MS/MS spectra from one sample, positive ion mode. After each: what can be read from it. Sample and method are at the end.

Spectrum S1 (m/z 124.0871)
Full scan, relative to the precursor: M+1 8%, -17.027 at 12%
Intense, > 50 %	124.087 [C6H10N3+ precursor]
Moderate, 10–50 %	81.045 [C4H5N2+]	83.061 [C4H7N2+]	107.061 [C6H7N2+]
Faint, ≤ 10 %	54.035 [C3H4N+]	55.055 [C4H7+]	56.050 [C3H6N+]	66.035 [C4H4N+]	68.050 [C4H6N+]	69.045 [C3H5N2+]	70.066 [C4H8N+]	80.050 [C5H6N+]	82.053	82.066 [C5H8N+]	83.024	95.050	95.061 [C5H7N2+]	96.056 [C4H6N3+]	97.040	97.077 [C5H9N2+]	106.958	108.081
ID: Ion formula C6H10N3+; adduct and structure open. (p = 1.00). Observed at 935 s. CE 55.

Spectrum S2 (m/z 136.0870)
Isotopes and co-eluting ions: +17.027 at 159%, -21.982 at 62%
Intense, > 50 %	109.076 [C6H9N2+]	136.087 [C7H10N3+ precursor]
Moderate, 10–50 %	68.050 [C4H6N+]	91.055	95.061 [C5H7N2+]	96.069	109.011
Faint, ≤ 10 %	54.035 [C3H4N+]	55.000	55.030 [C2H3N2+]	67.030 [C3H3N2+]	71.069	74.073	81.045 [C4H5N2+]	82.066 [C5H8N+]	83.061 [C4H7N2+]	94.066 [C6H8N+]	95.050	108.056 [C5H6N3+]	110.072 [C5H8N3+]	118.092	119.061 [C7H7N2+]	121.064	121.088	129.927
ID: Ion formula C7H10N3+; adduct and structure open. (p = 1.00). Observed at 936 s. CE 55.

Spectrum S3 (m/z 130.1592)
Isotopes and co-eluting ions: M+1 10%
Intense, > 50 %	88.113 [C5H14N+]	130.159 [C8H20N+ precursor]
Faint, ≤ 10 %	54.926	57.071 [C4H9+]	72.082 [C4H10N+]	74.097	86.097 [C5H12N+]	88.077	88.861	103.055
ID: Ion formula C8H20N+; adduct and structure open. Class: Organonitrogen compounds. (p = 1.00). Observed at 936 s. CE 55.

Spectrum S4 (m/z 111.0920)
Intense, > 50 %	111.092 [C6H11N2+ precursor]
Moderate, 10–50 %	70.066 [C4H8N+]	88.005
Faint, ≤ 10 %	56.050 [C3H6N+]	60.893	67.055 [C5H7+]	68.050 [C4H6N+]	69.046 [C3H5N2+]	83.061 [C4H7N2+]	85.077 [C4H9N2+]	94.066 [C6H8N+]	95.061 [C5H7N2+]	97.010	97.951	98.008
ID: Ion formula C6H11N2+; adduct and structure open. (p = 1.00). Observed at 937 s. CE 55.

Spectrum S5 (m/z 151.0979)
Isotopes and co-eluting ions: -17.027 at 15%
Intense, > 50 %	111.080
Moderate, 10–50 %	68.050 [C4H6N+]	83.061 [C4H7N2+]	109.077 [C6H9N2+]	110.072 [C5H8N3+]	124.087 [C6H10N3+]	151.098 [C7H11N4+ precursor]
Faint, ≤ 10 %	56.050	67.030	67.055	69.045 [C3H5N2+]	70.066	80.050	81.045	82.066 [C5H8N+]	93.045	94.066	95.061	95.086	96.056 [C4H6N3+]	97.077	107.061	108.056	110.084	122.072	123.081	134.071 [C7H8N3+]
ID: Ion formula C7H11N4+; adduct and structure open. (p = 0.99). Observed at 938 s. CE 55.

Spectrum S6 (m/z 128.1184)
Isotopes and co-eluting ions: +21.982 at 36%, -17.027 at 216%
Intense, > 50 %	58.066 [C3H8N+]	70.066 [C4H8N+]	111.092 [C6H11N2+]	128.118 [C6H14N3+ precursor]
Moderate, 10–50 %	56.050 [C3H6N+]	59.061 [C2H7N2+]	86.061	86.097 [C5H12N+]	100.088 [C4H10N3+]
Faint, ≤ 10 %	50.057	74.086
ID: Ion formula C6H14N3+; adduct and structure open. (p = 1.00). Observed at 938 s. CE 55.
Ranked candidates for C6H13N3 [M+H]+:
3-(3-aminopropylamino)propanenitrile, N#CCCNCCCN (0.05)
(2-methyl-1,4,5,6-tetrahydropyrimidin-6-yl)methanamine, CC1=NCCC(CN)N1 (0.05)
something else (0.90)

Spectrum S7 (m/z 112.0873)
Intense, > 50 %	70.066 [C4H8N+]	112.087 [C5H10N3+ precursor]
Moderate, 10–50 %	95.061 [C5H7N2+]
Faint, ≤ 10 %	56.050	65.052	67.994	68.050 [C4H6N+]	71.061 [C3H7N2+]	71.070	74.108	83.061 [C4H7N2+]	85.077 [C4H9N2+]	88.005	89.003	94.066	97.010	97.064	98.008	110.071
ID: Likely formula C5H9N3 ([M+H]+, ion C5H10N3+). (p = 0.93). Observed at 939 s. CE 55.

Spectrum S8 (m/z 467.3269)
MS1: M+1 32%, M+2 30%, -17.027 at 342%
Intense, > 50 %	179.086 [C14H11+]
Moderate, 10–50 %	69.071 [C5H9+]	71.080	105.034 [C7H5O+]	150.988	178.078 [C14H10+•]	180.089	207.973	207.982	228.232	304.869	421.147
Faint, ≤ 10 %	55.041	68.085	90.120	92.124	160.065	213.129 [C15H17O+]	256.250	454.967
ID: Ion formula C29H43N2O3+; adduct and structure open. This ion alone may not settle the call. (p = 0.97). Observed at 942 s. CE 55.

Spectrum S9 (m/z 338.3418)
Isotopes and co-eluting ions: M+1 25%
Intense, > 50 %	55.055 [C4H7+]	57.071 [C4H9+]	69.071 [C5H9+]	83.086 [C6H11+]
Moderate, 10–50 %	67.055 [C5H7+]	71.086 [C5H11+]	79.055	81.071 [C6H9+]	85.102 [C6H13+]	86.061 [C4H8NO+]	93.071 [C7H9+]	95.086 [C7H11+]	97.065 [C6H9O+]	97.102 [C7H13+]	100.076 [C5H10NO+]	107.086 [C8H11+]	109.102 [C8H13+]	111.081 [C7H11O+]	114.092 [C6H12NO+]	121.102 [C9H13+]	135.117 [C10H15+]
Faint, ≤ 10 %	55.019	72.045	72.082	83.050	84.082	85.065	86.097	111.117 [C8H15+]	125.096 [C8H13O+]	176.794	207.140	207.149	245.230	246.270	304.875
ID: [M+H]+ of FA 22:1 amide, C22H43NO; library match, given at the level the spectrum supports. The chain is known only by its carbons and double bonds. Observed at 943 s. CE 55.

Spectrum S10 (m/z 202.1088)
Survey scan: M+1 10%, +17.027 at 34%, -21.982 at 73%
Intense, > 50 %	120.056 [C6H6N3+]	161.082 [C8H9N4+]	162.090 [C8H10N4+•]	202.109 [C10H12N5+ precursor]
Moderate, 10–50 %	59.992	73.974	74.034	79.030 [C4H3N2+]	81.045 [C4H5N2+]	88.085	93.045 [C5H5N2+]	93.912	95.061 [C5H7N2+]	107.061 [C6H7N2+]	110.938	111.069	111.969	112.114	119.061 [C7H7N2+]	121.064 [C6H7N3+•]	122.072 [C6H8N3+]	123.860	126.992	134.072 [C7H8N3+]	138.110	165.128	175.098 [C9H11N4+]	184.182
ID: Ion formula C10H12N5+; adduct and structure open. (p = 0.99). Observed at 944 s. CE 55.

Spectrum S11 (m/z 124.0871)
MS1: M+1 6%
Intense, > 50 %	124.087 [C6H10N3+ precursor]
Moderate, 10–50 %	81.045 [C4H5N2+]	83.061 [C4H7N2+]	107.061 [C6H7N2+]
Faint, ≤ 10 %	54.035 [C3H4N+]	56.050 [C3H6N+]	68.050 [C4H6N+]	70.066 [C4H8N+]	72.984	80.050 [C5H6N+]	82.053	82.066 [C5H8N+]	83.025	85.074	96.953	97.077 [C5H9N2+]
ID: Ion formula C6H10N3+; adduct and structure open. (p = 1.00). Observed at 946 s. CE 55.

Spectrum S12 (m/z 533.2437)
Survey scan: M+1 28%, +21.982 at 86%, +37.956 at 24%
Intense, > 50 %	179.086 [C14H11+]
Moderate, 10–50 %	178.078 [C14H10+•]
Faint, ≤ 10 %	55.055	60.963	72.082 [C4H10N+]	81.070	84.974	98.061	180.089	375.446
ID: Ion formula C34H33N2O4+; adduct and structure open. (p = 0.93). Observed at 946 s. CE 55.

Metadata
Species: Bacteroides fragilis
MS platform: Thermo Q-Exactive HF
Sample: time: 24 h; treatment: 13C-labelled inulin tracer; strain: ATCC 25285; method: Fmoc-derivatization-LC-HRMS; material: microbial cells; sample source: Bacteroides fragilis cells
Dataset: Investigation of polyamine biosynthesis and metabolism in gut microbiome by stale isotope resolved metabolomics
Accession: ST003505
